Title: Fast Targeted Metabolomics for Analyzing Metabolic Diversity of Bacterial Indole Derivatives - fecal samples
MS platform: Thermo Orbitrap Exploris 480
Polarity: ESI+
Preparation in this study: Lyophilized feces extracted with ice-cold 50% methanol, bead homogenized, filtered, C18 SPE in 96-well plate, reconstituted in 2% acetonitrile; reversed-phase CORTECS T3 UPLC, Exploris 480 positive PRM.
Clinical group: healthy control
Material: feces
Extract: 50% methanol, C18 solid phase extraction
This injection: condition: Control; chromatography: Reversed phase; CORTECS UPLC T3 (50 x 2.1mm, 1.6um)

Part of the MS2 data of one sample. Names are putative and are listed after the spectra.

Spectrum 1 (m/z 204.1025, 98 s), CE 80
55.0182, 27 C3H3O+
55.0546, 26 C4H7+
56.0499, 20 C3H6N+
67.0547, 32 C5H7+
68.0500, 37 C4H6N+
79.0547, 31 C6H7+
81.0703, 22 C6H9+
84.0449, 89 C4H6NO+
91.0547, 100 C7H7+
92.0581, 39
95.0498, 26 C6H7O+
103.0548, 92 C8H7+
104.0624, 66 C8H8+•
105.0706, 47 C8H9+ (loss of C4H5NO2)
106.0741, 35
107.0499, 23 C7H7O+ (loss of C5H7NO)
107.0737, 24 C7H9N+•
115.0550, 41 C9H7+ (loss of C3H7NO2)
116.0582, 42
117.0704, 25 C9H9+ (loss of C3H5NO2)
118.0660, 28 C8H8N+ (loss of C4H6O2)
118.0741, 24
120.0895, 23
128.0633, 26 C10H8+•
129.0659, 99
130.0660, 78 C9H8N+ (loss of C3H6O2)
130.0741, 31
132.0816, 31 C9H10N+ (loss of C3H4O2)
133.0532, 23 C8H7NO+•
144.0816, 42 C10H10N+ (loss of C2H4O2)
144.0893, 31
148.0765, 26 C9H10NO+ (loss of C3H4O)
158.0610, 38 C10H8NO+ (loss of C2H6O)
158.0975, 37 C11H12N+ (loss of CH2O2)
159.0684, 27 C10H9NO+•
160.0768, 41 C10H10NO+ (loss of C2H4O)
Spectrum 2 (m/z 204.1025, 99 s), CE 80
55.0183, 37 C3H3O+
55.0546, 40 C4H7+
56.0498, 21 C3H6N+
67.0547, 31 C5H7+
68.0500, 44 C4H6N+
79.0547, 42 C6H7+
81.0704, 27 C6H9+
84.0449, 68 C4H6NO+
91.0547, 100 C7H7+
92.0582, 48
93.0578, 20
93.0706, 27 C7H9+
94.0658, 21 C6H8N+
103.0549, 73 C8H7+
104.0628, 55 C8H8+•
105.0706, 50 C8H9+ (loss of C4H5NO2)
106.0740, 37
107.0737, 20 C7H9N+•
110.0609, 22 C6H8NO+ (loss of C6H6O)
115.0551, 42 C9H7+ (loss of C3H7NO2)
116.0583, 32
117.0578, 32 C8H7N+•
118.0659, 31 C8H8N+ (loss of C4H6O2)
120.0815, 34 C8H10N+ (loss of C4H4O2)
128.0628, 41 C10H8+•
129.0663, 44
130.0660, 46 C9H8N+ (loss of C3H6O2)
130.0743, 38
143.0739, 33 C10H9N+•
143.0814, 20
144.0819, 53 C10H10N+ (loss of C2H4O2)
144.0895, 22
158.0611, 22 C10H8NO+ (loss of C2H6O)
158.0977, 25 C11H12N+ (loss of CH2O2)
158.1055, 22
177.0587, 25
Spectrum 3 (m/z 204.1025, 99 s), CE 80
55.0182, 28 C3H3O+
55.0546, 42 C4H7+
67.0548, 37 C5H7+
68.0499, 58 C4H6N+
79.0547, 45 C6H7+
80.0500, 24 C5H6N+
84.0449, 100 C4H6NO+
91.0548, 80 C7H7+
92.0581, 40
93.0705, 30 C7H9+
95.0501, 24 C6H7O+
96.0452, 23 C5H6NO+
103.0548, 57 C8H7+
104.0628, 69 C8H8+•
105.0706, 43 C8H9+ (loss of C4H5NO2)
106.0657, 26 C7H8N+ (loss of C5H6O2)
106.0740, 50
115.0548, 41 C9H7+ (loss of C3H7NO2)
116.0586, 27
117.0582, 26 C8H7N+•
117.0707, 39 C9H9+ (loss of C3H5NO2)
118.0660, 41 C8H8N+ (loss of C4H6O2)
118.0739, 27
120.0816, 42 C8H10N+ (loss of C4H4O2)
128.0629, 26 C10H8+•
129.0662, 38
130.0660, 82 C9H8N+ (loss of C3H6O2)
130.0738, 28
132.0815, 42 C9H10N+ (loss of C3H4O2)
132.0894, 27
143.0741, 29 C10H9N+•
144.0818, 50 C10H10N+ (loss of C2H4O2)
148.0775, 28
158.0976, 33 C11H12N+ (loss of CH2O2)
160.0770, 32 C10H10NO+ (loss of C2H4O)
162.0562, 23 C9H8NO2+ (loss of C3H6)
Spectrum 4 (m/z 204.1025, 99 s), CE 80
55.0546, 49 C4H7+
56.0499, 26 C3H6N+
67.0546, 33 C5H7+
68.0500, 28 C4H6N+
77.0391, 26 C6H5+
79.0547, 38 C6H7+
80.0501, 28 C5H6N+
81.0339, 26 C5H5O+
84.0449, 88 C4H6NO+
91.0548, 100 C7H7+
92.0582, 51
93.0705, 24 C7H9+
94.0658, 32 C6H8N+
96.0449, 22 C5H6NO+
103.0548, 42 C8H7+
104.0628, 61 C8H8+•
105.0706, 53 C8H9+ (loss of C4H5NO2)
106.0662, 19
106.0740, 40
107.0735, 32 C7H9N+•
115.0549, 29 C9H7+ (loss of C3H7NO2)
116.0583, 21
118.0740, 23
119.0863, 23 C9H11+ (loss of C3H3NO2)
120.0893, 24
129.0660, 26
130.0658, 68 C9H8N+ (loss of C3H6O2)
132.0816, 34 C9H10N+ (loss of C3H4O2)
143.0740, 33 C10H9N+•
144.0818, 62 C10H10N+ (loss of C2H4O2)
144.0892, 25
158.0611, 22 C10H8NO+ (loss of C2H6O)
158.0977, 39 C11H12N+ (loss of CH2O2)
159.0688, 31 C10H9NO+•
160.0772, 29 C10H10NO+ (loss of C2H4O)
161.0846, 20 C10H11NO+•
Spectrum 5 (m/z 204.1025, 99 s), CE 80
55.0546, 25 C4H7+
56.0499, 24 C3H6N+
65.0390, 22 C5H5+
67.0546, 24 C5H7+
68.0500, 25 C4H6N+
79.0548, 40 C6H7+
80.0500, 18 C5H6N+
81.0340, 23 C5H5O+
84.0449, 71 C4H6NO+
91.0547, 83 C7H7+
92.0582, 33
93.0704, 19 C7H9+
94.0659, 26 C6H8N+
95.0499, 18 C6H7O+
103.0549, 90 C8H7+
104.0627, 47 C8H8+•
105.0706, 45 C8H9+ (loss of C4H5NO2)
106.0658, 25 C7H8N+ (loss of C5H6O2)
106.0738, 43
107.0737, 21 C7H9N+•
115.0550, 37 C9H7+ (loss of C3H7NO2)
117.0579, 18 C8H7N+•
117.0707, 26 C9H9+ (loss of C3H5NO2)
118.0659, 19 C8H8N+ (loss of C4H6O2)
129.0663, 37
130.0660, 100 C9H8N+ (loss of C3H6O2)
130.0740, 23
132.0816, 28 C9H10N+ (loss of C3H4O2)
133.0533, 22 C8H7NO+•
134.0608, 25 C8H8NO+ (loss of C4H6O)
143.0741, 32 C10H9N+•
144.0818, 61 C10H10N+ (loss of C2H4O2)
148.0766, 19 C9H10NO+ (loss of C3H4O)
158.0610, 63 C10H8NO+ (loss of C2H6O)
158.0973, 24 C11H12N+ (loss of CH2O2)
159.0688, 67 C10H9NO+•

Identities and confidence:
1 (204.1025): Composition C12H14NO2+; not identified further.
2 (204.1025): Composition C12H14NO2+; not identified further.
3 (204.1025): Composition C12H14NO2+; not identified further.
4 (204.1025): Composition C12H14NO2+; not identified further.
5 (204.1025): Composition C12H14NO2+; not identified further.
